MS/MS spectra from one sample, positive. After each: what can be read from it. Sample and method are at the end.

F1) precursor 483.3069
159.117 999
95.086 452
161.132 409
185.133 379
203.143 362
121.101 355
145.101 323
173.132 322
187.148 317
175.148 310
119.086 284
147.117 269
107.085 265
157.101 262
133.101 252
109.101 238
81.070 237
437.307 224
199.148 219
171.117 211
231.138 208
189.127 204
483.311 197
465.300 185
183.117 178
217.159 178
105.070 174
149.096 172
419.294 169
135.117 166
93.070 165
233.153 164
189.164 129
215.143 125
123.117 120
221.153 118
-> Composition C30H43O5+; not identified further. It comes off at 280 s.
Peaks:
- m/z 81.070 C6H9+
- m/z 93.070 C7H9+
- m/z 95.086 C7H11+
- m/z 105.070 C8H9+
- m/z 107.085 C8H11+
- m/z 109.101 C8H13+
- m/z 119.086 C9H11+
- m/z 123.117 C9H15+
- m/z 135.117 C10H15+
- m/z 145.101 C11H13+
- m/z 147.117 C11H15+
- m/z 149.096 C10H13O+
- m/z 157.101 C12H13+
- m/z 159.117 C12H15+
- m/z 161.132 C12H17+
- m/z 171.117 C13H15+
- m/z 173.132 C13H17+
- m/z 175.148 C13H19+
- m/z 183.117 C14H15+
- m/z 185.133 C14H17+
- m/z 187.148 C14H19+
- m/z 189.127 C13H17O+
- m/z 189.164 C14H21+
- m/z 199.148 C15H19+
- m/z 203.143 C14H19O+
- m/z 215.143 C15H19O+
- m/z 217.159 C15H21O+
- m/z 221.153 C14H21O2+
- m/z 231.138 C15H19O2+
- m/z 233.153 C15H21O2+
- m/z 419.294 C29H39O2+ (CH2O2 + H2O lost)
- m/z 437.307 C29H41O3+ (CH2O2 lost)
- m/z 465.300 C30H41O4+ (H2O lost)
- m/z 483.311 C30H43O5+ precursor

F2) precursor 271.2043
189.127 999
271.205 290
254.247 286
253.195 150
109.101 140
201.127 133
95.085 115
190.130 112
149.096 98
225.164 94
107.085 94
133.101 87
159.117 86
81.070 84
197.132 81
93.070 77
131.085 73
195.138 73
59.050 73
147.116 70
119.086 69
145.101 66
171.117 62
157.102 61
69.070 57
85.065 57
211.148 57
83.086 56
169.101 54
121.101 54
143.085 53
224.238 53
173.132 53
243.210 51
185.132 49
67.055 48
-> Composition C19H27O+; not identified further. Possibly formed in the source. It comes off at 275 s.
Peaks:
- m/z 59.050 C3H7O+
- m/z 67.055 C5H7+
- m/z 69.070 C5H9+
- m/z 81.070 C6H9+ (C13H18O lost)
- m/z 83.086 C6H11+ (C13H16O lost)
- m/z 85.065 C5H9O+ (C14H18 lost)
- m/z 93.070 C7H9+ (C12H18O lost)
- m/z 95.085 C7H11+ (C12H16O lost)
- m/z 107.085 C8H11+ (C11H16O lost)
- m/z 109.101 C8H13+ (C11H14O lost)
- m/z 119.086 C9H11+ (C10H16O lost)
- m/z 131.085 C10H11+ (C9H16O lost)
- m/z 143.085 C11H11+ (C8H16O lost)
- m/z 145.101 C11H13+ (C8H14O lost)
- m/z 147.116 C11H15+ (C8H12O lost)
- m/z 149.096 C10H13O+ (C9H14 lost)
- m/z 157.102 C12H13+ (C7H14O lost)
- m/z 159.117 C12H15+ (C7H12O lost)
- m/z 169.101 C13H13+ (C6H14O lost)
- m/z 171.117 C13H15+ (C6H12O lost)
- m/z 173.132 C13H17+ (C6H10O lost)
- m/z 185.132 C14H17+ (C5H10O lost)
- m/z 189.127 C13H17O+ (C6H10 lost)
- m/z 197.132 C15H17+ (C4H10O lost)
- m/z 201.127 C14H17O+ (C5H10 lost)
- m/z 211.148 C16H19+ (C3H8O lost)
- m/z 225.164 C17H21+ (C2H6O lost)
- m/z 243.210 C18H27+ (CO lost)
- m/z 253.195 C19H25+ (H2O lost)
- m/z 271.205 C19H27O+ precursor

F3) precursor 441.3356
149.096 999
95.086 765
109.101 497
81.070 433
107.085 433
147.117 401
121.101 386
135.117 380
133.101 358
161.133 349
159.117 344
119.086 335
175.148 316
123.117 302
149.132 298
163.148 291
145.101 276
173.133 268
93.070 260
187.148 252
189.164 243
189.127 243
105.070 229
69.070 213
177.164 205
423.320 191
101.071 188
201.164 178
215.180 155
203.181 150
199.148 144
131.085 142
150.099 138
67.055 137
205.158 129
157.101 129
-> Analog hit: Trametenolic acid | CC(C)=CCCC(C(=O)O)C1CCC2(C)C3=C(CCC12C)C1(C)CCC(O)C(C)(C)C1CC3 | [M+H-H2O]+ | delta +1.9793 | +O -CH2. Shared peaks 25, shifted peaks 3. Ion formula C29H45O3+. The formula is firmer than the structure. It comes off at 287 s.
Peaks:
- m/z 69.070 C5H9+
- m/z 81.070 C6H9+
- m/z 93.070 C7H9+
- m/z 95.086 C7H11+
- m/z 105.070 C8H9+
- m/z 107.085 C8H11+
- m/z 109.101 C8H13+
- m/z 119.086 C9H11+
- m/z 123.117 C9H15+
- m/z 131.085 C10H11+
- m/z 135.117 C10H15+
- m/z 145.101 C11H13+
- m/z 147.117 C11H15+
- m/z 149.096 C10H13O+
- m/z 149.132 C11H17+
- m/z 159.117 C12H15+
- m/z 161.133 C12H17+
- m/z 173.133 C13H17+
- m/z 175.148 C13H19+
- m/z 187.148 C14H19+
- m/z 189.127 C13H17O+
- m/z 189.164 C14H21+
- m/z 199.148 C15H19+
- m/z 201.164 C15H21+
- m/z 203.181 C15H23+
- m/z 205.158 C14H21O+

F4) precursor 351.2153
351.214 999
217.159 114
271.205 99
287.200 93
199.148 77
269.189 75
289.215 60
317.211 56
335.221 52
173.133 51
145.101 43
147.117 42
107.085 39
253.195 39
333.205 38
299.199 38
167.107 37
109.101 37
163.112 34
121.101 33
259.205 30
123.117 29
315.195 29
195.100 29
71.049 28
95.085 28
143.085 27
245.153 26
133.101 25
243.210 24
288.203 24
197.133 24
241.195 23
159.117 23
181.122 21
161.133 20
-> Composition C20H31O5+; not identified further. It comes off at 272 s.
Peaks:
- m/z 71.049 C4H7O+
- m/z 95.085 C7H11+
- m/z 107.085 C8H11+
- m/z 109.101 C8H13+
- m/z 123.117 C9H15+
- m/z 143.085 C11H11+
- m/z 145.101 C11H13+
- m/z 147.117 C11H15+
- m/z 159.117 C12H15+ (C8H16O5 lost)
- m/z 161.133 C12H17+ (C8H14O5 lost)
- m/z 163.112 C11H15O+ (C9H16O4 lost)
- m/z 167.107 C10H15O2+ (C10H16O3 lost)
- m/z 173.133 C13H17+ (C7H14O5 lost)
- m/z 181.122 C11H17O2+ (C9H14O3 lost)
- m/z 199.148 C15H19+ (C5H12O5 lost)
- m/z 217.159 C15H21O+ (C5H10O4 lost)
- m/z 241.195 C18H25+ (C2H6O5 lost)
- m/z 243.210 C18H27+ (C2H4O5 lost)
- m/z 245.153 C16H21O2+ (C4H10O3 lost)
- m/z 253.195 C19H25+ (CH6O5 lost)
- m/z 259.205 C18H27O+ (C2H4O4 lost)
- m/z 269.189 C19H25O+ (CH6O4 lost)
- m/z 271.205 C19H27O+ (CH4O4 lost)
- m/z 287.200 C19H27O2+ (CH2O2 + H2O lost)
- m/z 289.215 C19H29O2+ (CH2O3 lost)
- m/z 315.195 C20H27O3+ (2 H2O lost)
- m/z 333.205 C20H29O4+ (H2O lost)
- m/z 351.214 C20H31O5+ precursor

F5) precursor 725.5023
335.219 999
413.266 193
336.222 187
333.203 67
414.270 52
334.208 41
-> Unknown. It comes off at 286 s.

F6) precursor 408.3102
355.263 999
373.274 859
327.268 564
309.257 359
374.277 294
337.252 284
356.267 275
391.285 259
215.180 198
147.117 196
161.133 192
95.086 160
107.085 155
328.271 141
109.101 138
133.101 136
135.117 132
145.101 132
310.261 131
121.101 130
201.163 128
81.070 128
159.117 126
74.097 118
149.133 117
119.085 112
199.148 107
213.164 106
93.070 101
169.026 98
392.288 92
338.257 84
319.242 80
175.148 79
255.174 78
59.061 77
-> Composition C24H42NO4+; not identified further. Likely class: Steroids and steroid derivatives. It comes off at 272 s.
Peaks:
- m/z 81.070 C6H9+
- m/z 93.070 C7H9+
- m/z 95.086 C7H11+
- m/z 107.085 C8H11+
- m/z 109.101 C8H13+
- m/z 119.085 C9H11+
- m/z 135.117 C10H15+
- m/z 145.101 C11H13+
- m/z 147.117 C11H15+
- m/z 149.133 C11H17+
- m/z 159.117 C12H15+
- m/z 161.133 C12H17+
- m/z 175.148 C13H19+
- m/z 199.148 C15H19+
- m/z 201.163 C15H21+
- m/z 213.164 C16H21+ (C8H21NO4 lost)
- m/z 215.180 C16H23+ (C8H19NO4 lost)
- m/z 309.257 C23H33+ (CH9NO4 lost)
- m/z 319.242 C24H31+ (H11NO4 lost)
- m/z 327.268 C23H35O+ (CH7NO3 lost)
- m/z 337.252 C24H33O+ (H9NO3 lost)
- m/z 355.263 C24H35O2+ (2 H2O + NH3 lost)
- m/z 373.274 C24H37O3+ (H2O + NH3 lost)
- m/z 391.285 C24H39O4+ (NH3 lost)

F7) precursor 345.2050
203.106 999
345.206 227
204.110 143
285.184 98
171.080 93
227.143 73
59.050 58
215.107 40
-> Likely formula C21H28O4 ([M+H]+, ion C21H29O4+). Likely class: Prenol lipids. It comes off at 283 s.
Peaks:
- m/z 59.050 C3H7O+
- m/z 171.080 C12H11O+ (C9H18O3 lost)
- m/z 203.106 C13H15O2+ (C8H14O2 lost)
- m/z 227.143 C16H19O+ (C5H10O3 lost)
- m/z 285.184 C19H25O2+ (C2H4O2 lost)
- m/z 345.206 C21H29O4+ precursor
Candidates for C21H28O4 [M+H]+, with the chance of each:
- 38% Methyl 15-hydroxy-7-oxodehydroabietate, COC(=O)C1(C)CCCC2(C)c3ccc(C(C)(C)O)cc3C(=O)CC12
- 27% COC(=O)C1(C)CCCC2(C)c3cc(OC)c(C(C)=O)cc3CCC12
- 5% COC(=O)C1(C)CCCC2(C)c3cc(O)c(C(C)C)cc3C(=O)CC12
- 30% something else

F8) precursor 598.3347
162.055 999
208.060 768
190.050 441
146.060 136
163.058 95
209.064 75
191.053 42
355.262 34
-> Unassigned. It comes off at 273 s.

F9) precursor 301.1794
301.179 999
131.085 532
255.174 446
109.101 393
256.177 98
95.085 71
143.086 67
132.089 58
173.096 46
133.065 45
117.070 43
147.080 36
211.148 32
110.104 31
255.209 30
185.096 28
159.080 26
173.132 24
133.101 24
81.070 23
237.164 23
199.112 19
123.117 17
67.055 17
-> Likely formula C19H24O3 ([M+H]+, ion C19H25O3+). Likely class: Prenol lipids. It comes off at 285 s.
Peaks:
- m/z 81.070 C6H9+
- m/z 95.085 C7H11+
- m/z 109.101 C8H13+ (C11H12O3 lost)
- m/z 117.070 C9H9+ (C10H16O3 lost)
- m/z 131.085 C10H11+ (C9H14O3 lost)
- m/z 133.065 C9H9O+ (C10H16O2 lost)
- m/z 143.086 C11H11+ (C8H14O3 lost)
- m/z 147.080 C10H11O+ (C9H14O2 lost)
- m/z 159.080 C11H11O+ (C8H14O2 lost)
- m/z 173.096 C12H13O+ (C7H12O2 lost)
- m/z 173.132 C13H17+ (C6H8O3 lost)
- m/z 185.096 C13H13O+ (C6H12O2 lost)
- m/z 211.148 C16H19+ (C3H6O3 lost)
- m/z 237.164 C18H21+ (CH2O2 + H2O lost)
- m/z 255.174 C18H23O+ (CH2O2 lost)
- m/z 301.179 C19H25O3+ precursor
Candidates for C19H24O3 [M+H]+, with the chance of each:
- 49% Angustanoic acid G, CC(=O)c1ccc2c(c1)CCC1C(C)(C(=O)O)CCCC21C
- 51% something else

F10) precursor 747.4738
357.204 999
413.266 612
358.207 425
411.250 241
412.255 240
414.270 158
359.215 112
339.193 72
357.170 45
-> Unassigned. It comes off at 287 s.

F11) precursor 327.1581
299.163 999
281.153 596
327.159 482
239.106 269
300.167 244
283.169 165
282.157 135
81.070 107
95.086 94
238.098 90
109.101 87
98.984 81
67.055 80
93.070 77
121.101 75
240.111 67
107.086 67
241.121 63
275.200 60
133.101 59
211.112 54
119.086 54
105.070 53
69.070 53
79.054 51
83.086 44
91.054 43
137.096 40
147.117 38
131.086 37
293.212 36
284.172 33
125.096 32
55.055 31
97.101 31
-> Composition C20H23O4+; not identified further. It comes off at 280 s.
Peaks:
- m/z 67.055 C5H7+
- m/z 69.070 C5H9+
- m/z 79.054 C6H7+
- m/z 81.070 C6H9+
- m/z 83.086 C6H11+
- m/z 91.054 C7H7+
- m/z 93.070 C7H9+
- m/z 95.086 C7H11+
- m/z 105.070 C8H9+
- m/z 107.086 C8H11+
- m/z 109.101 C8H13+
- m/z 119.086 C9H11+
- m/z 211.112 C15H15O+ (C5H8O3 lost)
- m/z 239.106 C16H15O2+ (C4H8O2 lost)
- m/z 241.121 C16H17O2+ (C4H6O2 lost)
- m/z 281.153 C19H21O2+ (CH2O2 lost)
- m/z 283.169 C19H23O2+ (CO2 lost)
- m/z 299.163 C19H23O3+ (CO lost)
- m/z 327.159 C20H23O4+ precursor
Candidates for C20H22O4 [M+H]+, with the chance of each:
- 23% triptonolide, CC(C)c1ccc2c(c1O)C(=O)CC1C3=C(CCC21C)C(=O)OC3
- 11% CC(C)C1=CC2=CC3OC(=O)C4(C)CCC=C(C2=C(O)C1=O)C34C
- 9% CC(C)c1cc2c(cc1O)C1(C)CCCC3(C)C(=O)OC(=C31)C2=O
- 5% Triptoquinonide, CC(C)C1=CC(=O)C2=C(CCC3C4=C(CCC23C)C(=O)OC4)C1=O
- 52% something else

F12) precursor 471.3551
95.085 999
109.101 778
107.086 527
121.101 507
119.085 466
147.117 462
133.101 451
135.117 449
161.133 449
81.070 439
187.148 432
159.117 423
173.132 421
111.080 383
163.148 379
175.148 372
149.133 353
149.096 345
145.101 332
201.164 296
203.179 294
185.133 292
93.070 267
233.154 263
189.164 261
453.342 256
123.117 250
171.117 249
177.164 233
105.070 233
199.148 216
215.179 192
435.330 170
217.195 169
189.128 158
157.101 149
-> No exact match. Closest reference: a known compound, CC(CCCNc1ccc(O)cc1)C1CCC2C3CC(O)C4CC(O)CCC4(C)C3CCC12C ([M+H]+ 470.3629), shifted by +0.9952 (+N -CH). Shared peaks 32, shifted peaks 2. Likely C29H46N2O3, observed as [M+H]+. The formula is firmer than the structure. It comes off at 278 s.
Peaks:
- m/z 81.070 C6H9+
- m/z 93.070 C7H9+
- m/z 95.085 C7H11+
- m/z 105.070 C8H9+
- m/z 107.086 C8H11+
- m/z 109.101 C8H13+
- m/z 119.085 C9H11+
- m/z 123.117 C9H15+
- m/z 135.117 C10H15+
- m/z 145.101 C11H13+
- m/z 147.117 C11H15+
- m/z 149.133 C11H17+
- m/z 157.101 C12H13+
- m/z 159.117 C12H15+
- m/z 161.133 C12H17+
- m/z 163.148 C12H19+
- m/z 173.132 C13H17+
- m/z 175.148 C13H19+
- m/z 177.164 C13H21+
- m/z 185.133 C14H17+
- m/z 187.148 C14H19+
- m/z 189.164 C14H21+
- m/z 199.148 C15H19+
- m/z 201.164 C15H21+
- m/z 203.179 C15H23+
- m/z 215.179 C16H23+
- m/z 217.195 C16H25+

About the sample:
Sample origin: Mus musculus
Instrument: Q Exactive
Study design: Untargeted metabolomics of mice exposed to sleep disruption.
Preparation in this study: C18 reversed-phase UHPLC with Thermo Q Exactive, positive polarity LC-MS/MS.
Treatment: sleep disruption (group not specified)
Method: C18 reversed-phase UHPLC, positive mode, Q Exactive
Strain: C57BL/6N
Dataset: ONR MouseStudy
MassIVE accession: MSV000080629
